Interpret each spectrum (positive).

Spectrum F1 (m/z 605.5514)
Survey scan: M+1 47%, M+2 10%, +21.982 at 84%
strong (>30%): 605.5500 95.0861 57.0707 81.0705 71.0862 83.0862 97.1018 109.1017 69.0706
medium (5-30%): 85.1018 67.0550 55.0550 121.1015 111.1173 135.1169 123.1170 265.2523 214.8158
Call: The ion is C39H73O4+. Class: Glycerolipids. Estimated probability 1.00. tR 14.6 min.
Peaks:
- 605.5500 = C39H73O4+ precursor
- 265.2523 = C18H33O+
- 135.1169 = C10H15+
- 123.1170 = C9H15+
- 121.1015 = C9H13+
- 111.1173 = C8H15+
- 109.1017 = C8H13+
- 97.1018 = C7H13+
- 95.0861 = C7H11+
- 85.1018 = C6H13+
- 83.0862 = C6H11+
- 81.0705 = C6H9+
- 71.0862 = C5H11+
- 69.0706 = C5H9+
- 67.0550 = C5H7+
- 57.0707 = C4H9+
- 55.0550 = C4H7+

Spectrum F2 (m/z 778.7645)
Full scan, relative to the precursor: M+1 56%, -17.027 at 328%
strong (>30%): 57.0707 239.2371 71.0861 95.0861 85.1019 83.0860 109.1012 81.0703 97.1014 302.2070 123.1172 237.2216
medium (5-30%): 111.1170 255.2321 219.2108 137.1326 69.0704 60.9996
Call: C50H100NO4+; most likely C50H96O4 as [M+NH4]+. No structure assigned. Estimated probability 0.92. tR 14.6 min.
Peaks:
- 255.2321 = C16H31O2+
- 239.2371 = C16H31O+
- 237.2216 = C16H29O+
- 219.2108 = C16H27+
- 137.1326 = C10H17+
- 123.1172 = C9H15+
- 111.1170 = C8H15+
- 109.1012 = C8H13+
- 97.1014 = C7H13+
- 95.0861 = C7H11+
- 85.1019 = C6H13+
- 83.0860 = C6H11+
- 81.0703 = C6H9+
- 71.0861 = C5H11+
- 69.0704 = C5H9+
- 57.0707 = C4H9+

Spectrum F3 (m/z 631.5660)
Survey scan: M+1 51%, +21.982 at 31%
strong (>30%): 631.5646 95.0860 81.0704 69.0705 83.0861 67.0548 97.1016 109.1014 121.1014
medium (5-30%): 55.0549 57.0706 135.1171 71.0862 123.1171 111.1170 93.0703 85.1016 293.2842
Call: The ion is C41H75O4+. Class: Glycerolipids. Estimated probability 0.97. tR 14.6 min.
Peaks:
- 631.5646 = C41H75O4+ precursor
- 293.2842 = C20H37O+
- 135.1171 = C10H15+
- 123.1171 = C9H15+
- 121.1014 = C9H13+
- 111.1170 = C8H15+
- 109.1014 = C8H13+
- 97.1016 = C7H13+
- 95.0860 = C7H11+
- 93.0703 = C7H9+
- 85.1016 = C6H13+
- 83.0861 = C6H11+
- 81.0704 = C6H9+
- 71.0862 = C5H11+
- 69.0705 = C5H9+
- 67.0548 = C5H7+
- 57.0706 = C4H9+
- 55.0549 = C4H7+

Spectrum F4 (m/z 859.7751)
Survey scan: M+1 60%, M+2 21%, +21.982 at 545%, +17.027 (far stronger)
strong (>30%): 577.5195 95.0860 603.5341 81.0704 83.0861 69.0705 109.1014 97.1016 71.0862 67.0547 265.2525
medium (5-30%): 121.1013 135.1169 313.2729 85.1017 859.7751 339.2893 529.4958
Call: C55H103O6+; most likely C55H102O6 as [M+H]+. No structure assigned. Class: Glycerolipids. Estimated probability 0.97. tR 14.7 min.
Peaks:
- 859.7751 = C55H103O6+ precursor
- 603.5341 = C39H71O4+
- 577.5195 = C37H69O4+
- 339.2893 = C21H39O3+
- 265.2525 = C18H33O+
- 135.1169 = C10H15+
- 121.1013 = C9H13+
- 109.1014 = C8H13+
- 97.1016 = C7H13+
- 95.0860 = C7H11+
- 85.1017 = C6H13+
- 83.0861 = C6H11+
- 81.0704 = C6H9+
- 71.0862 = C5H11+
- 69.0705 = C5H9+
- 67.0547 = C5H7+

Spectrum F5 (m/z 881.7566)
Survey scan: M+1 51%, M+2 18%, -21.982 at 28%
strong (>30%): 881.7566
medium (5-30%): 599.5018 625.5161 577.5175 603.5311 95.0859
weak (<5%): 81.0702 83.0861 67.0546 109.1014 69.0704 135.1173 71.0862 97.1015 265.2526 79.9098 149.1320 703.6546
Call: C55H102NaO6+; most likely C55H102O6 as [M+Na]+. No structure assigned. Class: Glycerolipids. Estimated probability 0.94. tR 14.7 min.
Peaks:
- 881.7566 = C55H102NaO6+ precursor
- 625.5161 = C39H70NaO4+
- 599.5018 = C37H68NaO4+
- 577.5175 = C35H70NaO4+
- 265.2526 = C18H33O+
- 149.1320 = C11H17+
- 135.1173 = C10H15+
- 109.1014 = C8H13+
- 97.1015 = C7H13+
- 95.0859 = C7H11+
- 83.0861 = C6H11+
- 81.0702 = C6H9+
- 71.0862 = C5H11+
- 69.0704 = C5H9+
- 67.0546 = C5H7+

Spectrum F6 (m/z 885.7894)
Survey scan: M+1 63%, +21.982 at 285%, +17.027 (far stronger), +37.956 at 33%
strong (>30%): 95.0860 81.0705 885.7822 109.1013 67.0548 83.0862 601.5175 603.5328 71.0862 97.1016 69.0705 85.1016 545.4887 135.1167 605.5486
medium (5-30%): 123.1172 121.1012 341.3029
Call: Level 3: C57H104O6 | [M+H]+ | TG 54:3 or isomer. Belongs to triacylglycerol. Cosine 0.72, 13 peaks. tR 14.7 min.
Peaks:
- 135.1167 = C10H15+
- 123.1172 = C9H15+
- 121.1012 = C9H13+
- 109.1013 = C8H13+
- 97.1016 = C7H13+
- 95.0860 = C7H11+
- 83.0862 = C6H11+
- 81.0705 = C6H9+
- 69.0705 = C5H9+
- 67.0548 = C5H7+

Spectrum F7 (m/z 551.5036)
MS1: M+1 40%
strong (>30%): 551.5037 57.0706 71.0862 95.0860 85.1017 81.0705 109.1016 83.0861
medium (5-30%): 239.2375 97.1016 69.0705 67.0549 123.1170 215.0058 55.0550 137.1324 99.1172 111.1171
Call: The ion is C35H67O4+. Class: Glycerolipids. Estimated probability 1.00. tR 14.8 min.
Peaks:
- 551.5037 = C35H67O4+ precursor
- 239.2375 = C16H31O+
- 137.1324 = C10H17+
- 123.1170 = C9H15+
- 111.1171 = C8H15+
- 109.1016 = C8H13+
- 99.1172 = C7H15+
- 97.1016 = C7H13+
- 95.0860 = C7H11+
- 85.1017 = C6H13+
- 83.0861 = C6H11+
- 81.0705 = C6H9+
- 71.0862 = C5H11+
- 69.0705 = C5H9+
- 67.0549 = C5H7+
- 57.0706 = C4H9+
- 55.0550 = C4H7+

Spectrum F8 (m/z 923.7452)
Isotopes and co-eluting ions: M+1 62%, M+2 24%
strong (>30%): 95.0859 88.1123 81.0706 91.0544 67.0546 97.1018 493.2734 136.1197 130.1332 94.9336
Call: Tentative composition C57H104KO6+. tR 14.8 min.
Peaks:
- 97.1018 = C7H13+
- 95.0859 = C7H11+
- 91.0544 = C7H7+
- 81.0706 = C6H9+
- 67.0546 = C5H7+

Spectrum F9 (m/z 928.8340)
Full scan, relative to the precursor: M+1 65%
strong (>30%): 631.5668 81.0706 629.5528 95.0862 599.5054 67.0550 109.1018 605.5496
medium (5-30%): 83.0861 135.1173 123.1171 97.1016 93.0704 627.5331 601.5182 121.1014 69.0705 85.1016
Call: Lipid: TG 56:4 (C59H106O6, [M+NH4]+). tR 14.8 min.
Peaks:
- 631.5668 = C41H75O4+
- 629.5528 = C41H73O4+
- 599.5054 = C39H67O4+
- 135.1173 = C10H15+
- 123.1171 = C9H15+
- 121.1014 = C9H13+
- 109.1018 = C8H13+
- 97.1016 = C7H13+
- 95.0862 = C7H11+
- 93.0704 = C7H9+
- 85.1016 = C6H13+
- 83.0861 = C6H11+
- 81.0706 = C6H9+
- 69.0705 = C5H9+
- 67.0550 = C5H7+

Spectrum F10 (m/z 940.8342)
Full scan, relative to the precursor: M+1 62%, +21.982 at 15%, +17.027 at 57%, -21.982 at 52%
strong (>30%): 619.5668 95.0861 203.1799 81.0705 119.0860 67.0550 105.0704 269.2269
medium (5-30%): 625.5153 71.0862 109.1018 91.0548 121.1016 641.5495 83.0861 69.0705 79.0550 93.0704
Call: C60H110NO6+; most likely C60H106O6 as [M+NH4]+. No structure assigned. Class: Glycerolipids. Estimated probability 0.98. tR 14.8 min.
Peaks:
- 619.5668 = C40H75O4+
- 269.2269 = C20H29+
- 203.1799 = C15H23+
- 121.1016 = C9H13+
- 119.0860 = C9H11+
- 109.1018 = C8H13+
- 105.0704 = C8H9+
- 95.0861 = C7H11+
- 93.0704 = C7H9+
- 91.0548 = C7H7+
- 83.0861 = C6H11+
- 81.0705 = C6H9+
- 79.0550 = C6H7+
- 71.0862 = C5H11+
- 69.0705 = C5H9+
- 67.0550 = C5H7+

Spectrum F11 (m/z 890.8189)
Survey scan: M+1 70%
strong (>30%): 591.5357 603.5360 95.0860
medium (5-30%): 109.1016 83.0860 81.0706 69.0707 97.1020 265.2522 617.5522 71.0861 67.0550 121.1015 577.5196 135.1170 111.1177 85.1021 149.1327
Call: [M+NH4]+ of TG 53:2, C56H104O6 (rule-based lipid annotation). Only the total of carbons and double bonds is known. tR 14.8 min.
Peaks:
- 617.5522 = C40H73O4+
- 603.5360 = C39H71O4+
- 591.5357 = C38H71O4+
- 577.5196 = C37H69O4+
- 149.1327 = C11H17+
- 135.1170 = C10H15+
- 121.1015 = C9H13+
- 111.1177 = C8H15+
- 109.1016 = C8H13+
- 97.1020 = C7H13+
- 95.0860 = C7H11+
- 85.1021 = C6H13+
- 83.0860 = C6H11+
- 81.0706 = C6H9+
- 71.0861 = C5H11+
- 69.0707 = C5H9+
- 67.0550 = C5H7+

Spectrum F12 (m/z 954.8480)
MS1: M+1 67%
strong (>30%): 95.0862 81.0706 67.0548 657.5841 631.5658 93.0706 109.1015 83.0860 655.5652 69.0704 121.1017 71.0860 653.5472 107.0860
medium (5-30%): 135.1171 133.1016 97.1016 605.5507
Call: Lipid: TG 58:5 (C61H108O6, [M+NH4]+). tR 14.8 min.
Peaks:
- 657.5841 = C43H77O4+
- 655.5652 = C43H75O4+
- 631.5658 = C41H75O4+
- 605.5507 = C39H73O4+
- 135.1171 = C10H15+
- 133.1016 = C10H13+
- 121.1017 = C9H13+
- 109.1015 = C8H13+
- 107.0860 = C8H11+
- 97.1016 = C7H13+
- 95.0862 = C7H11+
- 93.0706 = C7H9+
- 83.0860 = C6H11+
- 81.0706 = C6H9+
- 71.0860 = C5H11+
- 69.0704 = C5H9+
- 67.0548 = C5H7+

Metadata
Organism or sample type: Mus musculus
Acquired on: Thermo Q Exactive HF-X Orbitrap
Study design: Mice carrying the p53 K316P mutation, which shifts p53 toward the cytoplasm, show higher liver lipid levels. Liver lipidomics compared four wild type and four K316P mutant mice to probe the mechanism.
Genotype: wild type
Extract: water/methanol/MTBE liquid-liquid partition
Strain: C57BL/6J
Method: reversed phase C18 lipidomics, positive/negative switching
Material: liver
Data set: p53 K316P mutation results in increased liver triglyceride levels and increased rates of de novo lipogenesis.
